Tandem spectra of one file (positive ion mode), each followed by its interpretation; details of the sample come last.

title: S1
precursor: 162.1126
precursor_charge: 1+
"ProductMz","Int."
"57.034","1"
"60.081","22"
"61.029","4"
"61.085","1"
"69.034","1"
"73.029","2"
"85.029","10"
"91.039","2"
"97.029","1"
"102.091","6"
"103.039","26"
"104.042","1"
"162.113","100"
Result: Composition C7H16NO3+; not identified further. Confidence 1.00. tR 0.2 min.
Peak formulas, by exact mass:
162.113: precursor
103.039: C4H7O3+ (C3H9N lost)
102.091: C5H12NO+ (C2H4O2 lost)
91.039: C3H7O3+ (C4H9N lost)
85.029: C4H5O2+ (C3H11NO lost)
73.029: C3H5O2+ (C4H11NO lost)
61.029: C2H5O2+
60.081: C3H10N+

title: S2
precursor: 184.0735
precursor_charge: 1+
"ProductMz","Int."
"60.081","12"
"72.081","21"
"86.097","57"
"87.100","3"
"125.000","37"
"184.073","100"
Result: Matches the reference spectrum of Phosphocholine. Formula C5H14NO4P, ion [M+H]+, structure C[N+](C)(C)CCOP(=O)([O-])O. tR 0.3 min.
Peak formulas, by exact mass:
184.073: precursor
125.000: C2H6O4P+ (C3H9N lost)
86.097: C5H12N+ (H3PO4 lost)
72.081: C4H10N+
60.081: C3H10N+ protonated trimethylamine

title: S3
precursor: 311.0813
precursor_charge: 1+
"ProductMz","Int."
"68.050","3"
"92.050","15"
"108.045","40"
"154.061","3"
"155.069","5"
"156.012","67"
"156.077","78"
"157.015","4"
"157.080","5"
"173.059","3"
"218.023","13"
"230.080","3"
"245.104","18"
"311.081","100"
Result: Level 2: Sulfadimethoxine | C12H14N4O4S | [M+H]+ | COc1cc(NS(=O)(=O)c2ccc(N)cc2)nc(OC)n1 Could also be Sulfadoxine (COc1ncnc(NS(=O)(=O)c2ccc(N)cc2)c1OC). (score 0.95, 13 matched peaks). tR 0.4 min.
Peak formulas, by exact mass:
311.081: precursor
245.104: C12H13N4O2+ (H2O2S lost)
218.023: C6H8N3O4S+ (C6H7N lost)
156.077: C6H10N3O2+
156.012: C6H6NO2S+
154.061: C6H8N3O2+
108.045: C6H6NO+
92.050: C6H6N+

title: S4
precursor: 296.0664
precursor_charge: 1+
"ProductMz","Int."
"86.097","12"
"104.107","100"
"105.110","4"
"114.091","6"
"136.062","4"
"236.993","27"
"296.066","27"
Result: Best structure, with high confidence: Glycero-3-phosphocholine, C[N+](C)(C)CCOP(=O)([O-])OCC(O)CO (C8H20NO6P, [M+K]+). Confidence 0.95. tR 0.4 min.
Peak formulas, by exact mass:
296.066: precursor
236.993: C5H11KO6P+ from *CCOP(=O)([O-])OCC(O)CO
114.091: C6H12NO+
104.107: C5H14NO+ choline
86.097: C5H12N+
Ranked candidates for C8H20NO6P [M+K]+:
Glycero-3-phosphocholine, C[N+](C)(C)CCOP(=O)([O-])OCC(O)CO: 0.95
not listed: 0.05

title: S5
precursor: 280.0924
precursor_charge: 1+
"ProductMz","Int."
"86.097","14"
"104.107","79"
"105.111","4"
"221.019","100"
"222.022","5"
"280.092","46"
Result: Best structure, with high confidence: Glycero-3-phosphocholine, C[N+](C)(C)CCOP(=O)([O-])OCC(O)CO (C8H20NO6P, [M+Na]+). Class: Glycerophospholipids. Confidence 0.98. tR 0.4 min.
Peak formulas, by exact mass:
280.092: precursor
221.019: C5H11NaO6P+ from *CCOP(=O)([O-])OCC(O)CO
104.107: C5H14NO+ choline
86.097: C5H12N+
Ranked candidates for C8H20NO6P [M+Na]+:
Glycero-3-phosphocholine, C[N+](C)(C)CCOP(=O)([O-])OCC(O)CO: 0.98
not listed: 0.02

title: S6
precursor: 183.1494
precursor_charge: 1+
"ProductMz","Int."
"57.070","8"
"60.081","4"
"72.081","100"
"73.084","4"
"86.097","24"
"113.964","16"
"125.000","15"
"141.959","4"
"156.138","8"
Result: Composition C10H19N2O+; not identified further. Confidence 1.00. tR 0.5 min.
Peak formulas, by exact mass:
156.138: C9H18NO+ (HCN lost)
86.097: C5H12N+ (C5H7NO lost)
72.081: C4H10N+
60.081: C3H10N+
57.070: C4H9+

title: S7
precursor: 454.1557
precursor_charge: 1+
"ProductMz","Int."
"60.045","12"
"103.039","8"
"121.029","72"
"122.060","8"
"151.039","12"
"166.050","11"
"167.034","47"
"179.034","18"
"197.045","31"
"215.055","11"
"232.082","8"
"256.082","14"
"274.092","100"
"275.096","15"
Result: Composition C17H28NO13+; not identified further. Confidence 0.92. tR 0.5 min.
Peak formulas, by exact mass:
274.092: C11H16NO7+
256.082: C11H14NO6+
232.082: C9H14NO6+
215.055: C9H11O6+
197.045: C9H9O5+
179.034: C9H7O4+
167.034: C8H7O4+
166.050: C8H8NO3+
151.039: C8H7O3+
122.060: C7H8NO+
121.029: C7H5O2+
103.039: C4H7O3+
60.045: C2H6NO+

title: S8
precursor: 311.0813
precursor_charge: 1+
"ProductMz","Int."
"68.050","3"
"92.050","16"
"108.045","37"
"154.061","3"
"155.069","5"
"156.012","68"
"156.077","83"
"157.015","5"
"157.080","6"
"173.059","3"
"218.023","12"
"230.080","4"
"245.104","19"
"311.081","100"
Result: Sulfadimethoxine, C12H14N4O4S, [M+H]+, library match (level 2). SMILES COc1cc(NS(=O)(=O)c2ccc(N)cc2)nc(OC)n1 Alternative with the same formula: Sulfadoxine (COc1ncnc(NS(=O)(=O)c2ccc(N)cc2)c1OC). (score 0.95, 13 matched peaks). tR 0.6 min.
Peak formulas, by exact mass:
311.081: precursor
245.104: C12H13N4O2+ (H2O2S lost)
218.023: C6H8N3O4S+ (C6H7N lost)
156.077: C6H10N3O2+
156.012: C6H6NO2S+
154.061: C6H8N3O2+
108.045: C6H6NO+
92.050: C6H6N+

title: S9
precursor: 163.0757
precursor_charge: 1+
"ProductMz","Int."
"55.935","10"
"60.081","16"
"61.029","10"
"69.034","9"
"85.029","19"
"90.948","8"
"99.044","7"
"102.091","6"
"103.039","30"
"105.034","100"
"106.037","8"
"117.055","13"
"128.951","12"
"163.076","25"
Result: Composition C10H11O2+; not identified further. Possibly formed in the source. Confidence 0.98. tR 0.6 min.
Peak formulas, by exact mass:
163.076: precursor
105.034: C7H5O+ (C3H6O lost)
99.044: C5H7O2+ (C5H4 lost)
85.029: C4H5O2+ (C6H6 lost)
69.034: C4H5O+ (C6H6O lost)
61.029: C2H5O2+

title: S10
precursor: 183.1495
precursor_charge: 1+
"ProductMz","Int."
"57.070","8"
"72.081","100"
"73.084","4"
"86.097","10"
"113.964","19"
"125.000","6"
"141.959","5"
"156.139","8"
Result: Composition C10H19N2O+; not identified further. Confidence 1.00. tR 0.7 min.
Peak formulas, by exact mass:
156.139: C9H18NO+ (HCN lost)
86.097: C5H12N+ (C5H7NO lost)
72.081: C4H10N+
57.070: C4H9+

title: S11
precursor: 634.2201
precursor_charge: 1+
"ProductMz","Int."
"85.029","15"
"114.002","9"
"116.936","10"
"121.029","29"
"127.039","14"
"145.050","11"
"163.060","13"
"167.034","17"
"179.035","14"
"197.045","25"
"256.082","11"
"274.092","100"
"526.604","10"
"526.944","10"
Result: Glycan 3'-Sialyllactose, CC(=O)NC1C(O)CC(OC2C(O)C(CO)OC(OC3C(CO)OC(O)C(O)C3O)C2O)(C(=O)O)OC1C(O)C(O)CO or a close isomer (C23H39NO19, [M+H]+). Class: Organooxygen compounds. Confidence 0.95. tR 0.7 min.
Peak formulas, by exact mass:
274.092: C11H16NO7+
256.082: C11H14NO6+
197.045: C9H9O5+
179.035: C9H7O4+
167.034: C8H7O4+
163.060: C6H11O5+
145.050: C6H9O4+
127.039: C6H7O3+
121.029: C7H5O2+
85.029: C4H5O2+
Ranked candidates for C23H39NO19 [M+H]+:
Glycan 3'-Sialyllactose, CC(=O)NC1C(O)CC(OC2C(O)C(CO)OC(OC3C(CO)OC(O)C(O)C3O)C2O)(C(=O)O)OC1C(O)C(O)CO: 0.44
CC(=O)NC1C(O)CC(OCC2OC(OC(C(O)CO)C(O)C(O)C=O)C(O)C(O)C2O)(C(=O)O)OC1C(O)C(O)CO: 0.13
Glycan 6'-Sialyllactose, CC(=O)NC1C(O)CC(OCC2OC(OC3C(CO)OC(O)C(O)C3O)C(O)C(O)C2O)(C(=O)O)OC1C(O)C(O)CO: 0.12
3'-Sialyllactose, CC(=O)NC1C(O)CC(OC2C(O)C(CO)OC(OC(C(O)CO)C(O)C(O)C=O)C2O)(C(=O)O)OC1C(O)C(O)CO: 0.07
CC(=O)NC1C(O)CC(OC2C(O)C(CO)OC(OC3C(O)C(O)OC(CO)C3O)C2O)(C(=O)O)OC1C(O)C(O)CO: 0.06
not listed: 0.18

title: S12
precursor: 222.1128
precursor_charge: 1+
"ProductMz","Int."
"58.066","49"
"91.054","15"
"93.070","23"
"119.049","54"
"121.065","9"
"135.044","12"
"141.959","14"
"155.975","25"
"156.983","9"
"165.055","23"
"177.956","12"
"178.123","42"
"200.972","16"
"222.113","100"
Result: Composition C12H16NO3+; not identified further. Confidence 1.00. tR 0.7 min.
Peak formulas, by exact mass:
222.113: precursor
178.123: C11H16NO+ (CO2 lost)
165.055: C9H9O3+ (C3H7N lost)
135.044: C8H7O2+ (C4H9NO lost)
121.065: C8H9O+
119.049: C8H7O+
93.070: C7H9+
91.054: C7H7+
58.066: C3H8N+

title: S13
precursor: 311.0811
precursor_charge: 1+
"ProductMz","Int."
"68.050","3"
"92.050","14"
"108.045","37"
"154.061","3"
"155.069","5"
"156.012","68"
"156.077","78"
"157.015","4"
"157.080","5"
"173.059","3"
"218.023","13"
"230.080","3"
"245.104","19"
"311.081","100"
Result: Neutral formula C12H14N4O4S ([M+H]+); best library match Sulfadimethoxine, SMILES COc1cc(NS(=O)(=O)c2ccc(N)cc2)nc(OC)n1. The spectrum does not separate it from Sulfadoxine (COc1ncnc(NS(=O)(=O)c2ccc(N)cc2)c1OC). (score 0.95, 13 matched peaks). tR 0.8 min.
Peak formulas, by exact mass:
311.081: precursor
245.104: C12H13N4O2+ (H2O2S lost)
218.023: C6H8N3O4S+ (C6H7N lost)
156.077: C6H10N3O2+
156.012: C6H6NO2S+
154.061: C6H8N3O2+
108.045: C6H6NO+
92.050: C6H6N+

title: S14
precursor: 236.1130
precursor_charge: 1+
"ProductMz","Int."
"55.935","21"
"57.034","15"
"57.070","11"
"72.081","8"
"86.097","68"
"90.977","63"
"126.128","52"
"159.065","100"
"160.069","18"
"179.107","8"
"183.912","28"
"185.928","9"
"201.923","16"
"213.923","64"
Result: Composition C9H18NO6+; not identified further. Class: Glycerolipids. Confidence 0.99. tR 0.9 min.
Peak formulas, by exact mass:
159.065: C7H11O4+ (C2H7NO2 lost)
57.070: C4H9+
57.034: C3H5O+

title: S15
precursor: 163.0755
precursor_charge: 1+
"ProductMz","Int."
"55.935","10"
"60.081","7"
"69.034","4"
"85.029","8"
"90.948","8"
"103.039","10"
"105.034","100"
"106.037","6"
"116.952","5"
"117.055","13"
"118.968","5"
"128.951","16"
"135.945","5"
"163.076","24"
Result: Composition C10H11O2+; not identified further. Possibly formed in the source. Confidence 0.98. tR 1.0 min.
Peak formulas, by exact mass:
163.076: precursor
105.034: C7H5O+ (C3H6O lost)
85.029: C4H5O2+ (C6H6 lost)
69.034: C4H5O+ (C6H6O lost)

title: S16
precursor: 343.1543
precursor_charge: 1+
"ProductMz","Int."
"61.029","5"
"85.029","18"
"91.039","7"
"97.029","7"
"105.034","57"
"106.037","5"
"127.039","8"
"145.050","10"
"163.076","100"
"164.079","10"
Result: Composition C20H23O5+; not identified further. Confidence 1.00. tR 1.1 min.
Peak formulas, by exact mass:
163.076: C10H11O2+
145.050: C6H9O4+
127.039: C6H7O3+
105.034: C7H5O+
97.029: C5H5O2+
91.039: C3H7O3+
85.029: C4H5O2+
61.029: C2H5O2+

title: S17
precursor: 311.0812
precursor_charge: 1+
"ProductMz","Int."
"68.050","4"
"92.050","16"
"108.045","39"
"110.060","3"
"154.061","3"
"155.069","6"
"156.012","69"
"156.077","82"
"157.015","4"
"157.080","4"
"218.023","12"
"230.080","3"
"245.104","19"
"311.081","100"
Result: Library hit: Sulfadimethoxine; C12H14N4O4S; [M+H]+; c1cc(S(=O)(=O)Nc2cc(OC)nc(OC)n2)ccc1N. Alternative with the same formula: Sulfadoxine (COc1ncnc(NS(=O)(=O)c2ccc(N)cc2)c1OC). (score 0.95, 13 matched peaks). tR 1.1 min.
Peak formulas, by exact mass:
311.081: precursor
245.104: C12H13N4O2+ (H2O2S lost)
218.023: C6H8N3O4S+ (C6H7N lost)
156.077: C6H10N3O2+
156.012: C6H6NO2S+
154.061: C6H8N3O2+
110.060: C6H8NO+
108.045: C6H6NO+
92.050: C6H6N+

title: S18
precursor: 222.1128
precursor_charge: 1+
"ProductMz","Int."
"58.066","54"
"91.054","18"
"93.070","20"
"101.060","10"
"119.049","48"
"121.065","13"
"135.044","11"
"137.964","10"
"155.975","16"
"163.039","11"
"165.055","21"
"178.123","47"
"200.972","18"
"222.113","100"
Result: Composition C12H16NO3+; not identified further. Confidence 1.00. tR 1.2 min.
Peak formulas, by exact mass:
222.113: precursor
178.123: C11H16NO+ (CO2 lost)
165.055: C9H9O3+ (C3H7N lost)
163.039: C9H7O3+ (C3H9N lost)
135.044: C8H7O2+ (C4H9NO lost)
121.065: C8H9O+
119.049: C8H7O+
101.060: C5H9O2+
93.070: C7H9+
91.054: C7H7+
58.066: C3H8N+

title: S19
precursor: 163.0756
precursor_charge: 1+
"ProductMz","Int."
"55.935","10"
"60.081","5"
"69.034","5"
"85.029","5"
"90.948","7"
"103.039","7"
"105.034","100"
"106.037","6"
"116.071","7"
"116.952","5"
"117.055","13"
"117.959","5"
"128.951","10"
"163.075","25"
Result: Composition C10H11O2+; not identified further. Possibly formed in the source. Confidence 0.98. tR 1.2 min.
Peak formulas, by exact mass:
163.075: precursor
105.034: C7H5O+ (C3H6O lost)
85.029: C4H5O2+ (C6H6 lost)
69.034: C4H5O+ (C6H6O lost)

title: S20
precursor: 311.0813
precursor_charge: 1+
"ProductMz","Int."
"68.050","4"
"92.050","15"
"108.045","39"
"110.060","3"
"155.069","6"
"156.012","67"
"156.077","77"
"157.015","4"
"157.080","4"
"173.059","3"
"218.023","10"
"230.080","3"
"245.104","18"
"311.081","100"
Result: Neutral formula C12H14N4O4S ([M+H]+); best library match Sulfadimethoxine, SMILES COc1cc(NS(=O)(=O)c2ccc(N)cc2)nc(OC)n1. The isomer Sulfadoxine (COc1ncnc(NS(=O)(=O)c2ccc(N)cc2)c1OC) fits about as well. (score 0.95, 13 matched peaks). tR 1.3 min.
Peak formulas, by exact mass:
311.081: precursor
245.104: C12H13N4O2+ (H2O2S lost)
218.023: C6H8N3O4S+ (C6H7N lost)
156.077: C6H10N3O2+
156.012: C6H6NO2S+
110.060: C6H8NO+
108.045: C6H6NO+
92.050: C6H6N+

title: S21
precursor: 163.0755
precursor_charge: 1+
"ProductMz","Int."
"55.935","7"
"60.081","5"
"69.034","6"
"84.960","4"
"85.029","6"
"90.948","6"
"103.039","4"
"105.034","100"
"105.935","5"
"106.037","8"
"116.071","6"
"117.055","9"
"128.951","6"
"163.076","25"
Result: Composition C10H11O2+; not identified further. Possibly formed in the source. Confidence 0.98. tR 1.4 min.
Peak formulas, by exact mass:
163.076: precursor
105.034: C7H5O+ (C3H6O lost)
85.029: C4H5O2+ (C6H6 lost)
69.034: C4H5O+ (C6H6O lost)

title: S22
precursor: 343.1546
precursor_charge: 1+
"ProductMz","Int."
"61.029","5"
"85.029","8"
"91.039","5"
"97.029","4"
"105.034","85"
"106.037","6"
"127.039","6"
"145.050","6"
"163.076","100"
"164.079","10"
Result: Composition C20H23O5+; not identified further. Class: Benzene and substituted derivatives. Confidence 1.00. tR 1.4 min.
Peak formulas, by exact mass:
163.076: C10H11O2+
145.050: C6H9O4+
127.039: C6H7O3+
105.034: C7H5O+
97.029: C5H5O2+
91.039: C3H7O3+
85.029: C4H5O2+
61.029: C2H5O2+

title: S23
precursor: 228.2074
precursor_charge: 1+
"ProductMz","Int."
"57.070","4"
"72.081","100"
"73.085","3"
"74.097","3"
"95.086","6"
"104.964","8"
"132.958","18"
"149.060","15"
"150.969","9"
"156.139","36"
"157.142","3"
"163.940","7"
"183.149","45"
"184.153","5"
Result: Composition C12H26N3O+; not identified further. Confidence 0.92. tR 1.4 min.
Peak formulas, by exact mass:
183.149: C10H19N2O+ (C2H7N lost)
156.139: C9H18NO+ (C3H8N2 lost)
95.086: C7H11+
72.081: C4H10N+

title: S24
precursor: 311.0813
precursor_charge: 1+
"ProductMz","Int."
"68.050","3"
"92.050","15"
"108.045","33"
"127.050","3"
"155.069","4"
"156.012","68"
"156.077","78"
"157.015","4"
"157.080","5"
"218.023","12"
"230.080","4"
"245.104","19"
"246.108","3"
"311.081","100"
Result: [M+H]+ of Sulfadimethoxine (C12H14N4O4S); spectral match. COc1cc(NS(=O)(=O)c2ccc(N)cc2)nc(OC)n1 The spectrum does not separate it from Sulfadoxine (COc1ncnc(NS(=O)(=O)c2ccc(N)cc2)c1OC). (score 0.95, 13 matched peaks). tR 1.5 min.
Peak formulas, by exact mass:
311.081: precursor
245.104: C12H13N4O2+ (H2O2S lost)
218.023: C6H8N3O4S+ (C6H7N lost)
156.077: C6H10N3O2+
156.012: C6H6NO2S+
127.050: C5H7N2O2+
108.045: C6H6NO+
92.050: C6H6N+

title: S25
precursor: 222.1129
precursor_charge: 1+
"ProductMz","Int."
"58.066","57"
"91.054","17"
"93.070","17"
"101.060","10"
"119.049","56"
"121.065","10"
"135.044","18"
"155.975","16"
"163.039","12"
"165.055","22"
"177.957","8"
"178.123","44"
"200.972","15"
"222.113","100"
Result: Composition C12H16NO3+; not identified further. Confidence 1.00. tR 1.5 min.
Peak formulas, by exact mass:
222.113: precursor
178.123: C11H16NO+ (CO2 lost)
165.055: C9H9O3+ (C3H7N lost)
163.039: C9H7O3+ (C3H9N lost)
135.044: C8H7O2+ (C4H9NO lost)
121.065: C8H9O+
119.049: C8H7O+
101.060: C5H9O2+
93.070: C7H9+
91.054: C7H7+
58.066: C3H8N+

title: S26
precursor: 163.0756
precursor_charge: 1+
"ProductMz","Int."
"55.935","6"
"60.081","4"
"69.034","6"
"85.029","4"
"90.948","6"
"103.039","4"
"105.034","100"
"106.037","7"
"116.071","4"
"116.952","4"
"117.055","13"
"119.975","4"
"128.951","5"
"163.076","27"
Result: Composition C10H11O2+; not identified further. Possibly formed in the source. Confidence 0.98. tR 1.5 min.
Peak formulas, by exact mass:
163.076: precursor
105.034: C7H5O+ (C3H6O lost)
69.034: C4H5O+ (C6H6O lost)

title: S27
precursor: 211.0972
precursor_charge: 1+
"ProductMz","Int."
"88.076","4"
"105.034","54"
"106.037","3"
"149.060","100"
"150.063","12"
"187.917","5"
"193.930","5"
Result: C11H15O4+; most likely C11H14O4 as [M+H]+. No structure assigned. Confidence 0.99. tR 1.7 min.
Peak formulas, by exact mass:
149.060: C9H9O2+ (C2H6O2 lost)
105.034: C7H5O+
Ranked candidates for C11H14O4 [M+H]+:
2-(2-Hydroxyethoxy)ethyl benzoate, O=C(OCCOCCO)c1ccccc1: 0.56
not listed: 0.44

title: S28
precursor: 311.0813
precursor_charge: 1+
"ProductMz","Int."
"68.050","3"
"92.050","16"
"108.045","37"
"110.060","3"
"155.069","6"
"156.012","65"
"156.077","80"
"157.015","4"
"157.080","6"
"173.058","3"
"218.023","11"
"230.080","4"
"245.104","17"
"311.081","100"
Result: Putatively Sulfadimethoxine (C12H14N4O4S, [M+H]+): COc1cc(NS(=O)(=O)c2ccc(N)cc2)nc(OC)n1 Could also be Sulfadoxine (COc1ncnc(NS(=O)(=O)c2ccc(N)cc2)c1OC). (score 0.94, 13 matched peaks). tR 1.7 min.
Peak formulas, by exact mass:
311.081: precursor
245.104: C12H13N4O2+ (H2O2S lost)
218.023: C6H8N3O4S+ (C6H7N lost)
156.077: C6H10N3O2+
156.012: C6H6NO2S+
110.060: C6H8NO+
108.045: C6H6NO+
92.050: C6H6N+

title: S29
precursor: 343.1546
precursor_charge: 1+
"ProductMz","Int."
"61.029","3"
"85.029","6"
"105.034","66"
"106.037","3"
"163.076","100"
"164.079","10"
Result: Composition C20H23O5+; not identified further. Class: Benzene and substituted derivatives. Confidence 1.00. tR 1.8 min.
Peak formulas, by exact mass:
163.076: C10H11O2+
105.034: C7H5O+
85.029: C4H5O2+

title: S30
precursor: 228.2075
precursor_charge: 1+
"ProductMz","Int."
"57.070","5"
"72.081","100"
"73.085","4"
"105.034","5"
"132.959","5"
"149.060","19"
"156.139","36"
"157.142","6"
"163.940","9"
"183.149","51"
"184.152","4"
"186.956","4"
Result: Composition C12H26N3O+; not identified further. Confidence 0.92. tR 1.8 min.
Peak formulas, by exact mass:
183.149: C10H19N2O+ (C2H7N lost)
156.139: C9H18NO+ (C3H8N2 lost)
105.034: C7H5O+
72.081: C4H10N+
57.070: C4H9+

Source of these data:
Source: Mus musculus
Acquired on: Q Exactive
Method: C18 positive mode DDA Q Exactive
Title: Maternal Infant Mouse Antibiotics
Keywords: antibiotics, milk
